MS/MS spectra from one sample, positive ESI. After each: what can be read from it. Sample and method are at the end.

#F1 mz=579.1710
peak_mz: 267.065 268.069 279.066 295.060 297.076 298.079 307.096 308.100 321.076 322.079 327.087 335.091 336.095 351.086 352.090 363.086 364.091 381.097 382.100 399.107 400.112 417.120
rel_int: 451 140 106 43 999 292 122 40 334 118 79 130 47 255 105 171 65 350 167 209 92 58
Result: C27H30O14, [M+H]+: O=c1c(-c2ccc(OC3OC(CO)C(O)C(O)C3O)cc2)coc2c(C3OC(CO)C(O)C(O)C3O)c(O)ccc12 or an isomer (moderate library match). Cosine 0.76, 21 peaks. Retention 2.0 min.
Fragment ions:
267.065: C16H11O4+
279.066: C17H11O4+
295.060: C17H11O5+
297.076: C17H13O5+
307.096: C19H15O4+
321.076: C19H13O5+
327.087: C18H15O6+
335.091: C20H15O5+
351.086: C20H15O6+
381.097: C21H17O7+
399.107: C21H19O8+
417.120: C21H21O9+

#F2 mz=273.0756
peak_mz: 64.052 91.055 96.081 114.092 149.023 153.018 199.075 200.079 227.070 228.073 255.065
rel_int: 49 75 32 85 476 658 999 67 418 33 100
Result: Pinobanksin, C15H12O5, [M+H]+, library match (level 2). SMILES O=C1c2c(O)cc(O)cc2OC(c2ccccc2)C1O Alternative with the same formula: O=C1C(O)c2c(O)cc(O)cc2OC1c1ccccc1. Retention 2.4 min.
Fragment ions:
91.055: C7H7+
149.023: C8H5O3+
153.018: C7H5O4+
199.075: C13H11O2+
227.070: C14H11O3+
255.065: C15H11O4+

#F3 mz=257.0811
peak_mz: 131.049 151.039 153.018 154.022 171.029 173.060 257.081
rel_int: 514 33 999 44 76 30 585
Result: Pinocembrin, C15H12O4, [M+H]+, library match (level 2). SMILES c1ccc(C2CC(=O)c3c(O)cc(O)cc3O2)cc1. Retention 2.4 min.
Fragment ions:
131.049: C9H7O+
151.039: C8H7O3+
153.018: C7H5O4+
173.060: C11H9O2+
257.081: C15H13O4+ precursor

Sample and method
Source: Euphorbiaceae
Mass spectrometer: Q-Exactive Plus
Preparation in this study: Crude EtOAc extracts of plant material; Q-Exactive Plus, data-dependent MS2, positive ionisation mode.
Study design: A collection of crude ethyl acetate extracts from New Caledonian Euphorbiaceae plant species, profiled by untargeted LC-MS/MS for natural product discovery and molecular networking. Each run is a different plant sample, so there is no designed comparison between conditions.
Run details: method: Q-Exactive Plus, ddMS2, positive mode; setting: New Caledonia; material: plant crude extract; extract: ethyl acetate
Project: New Caledonian Euphorbiaceae part1
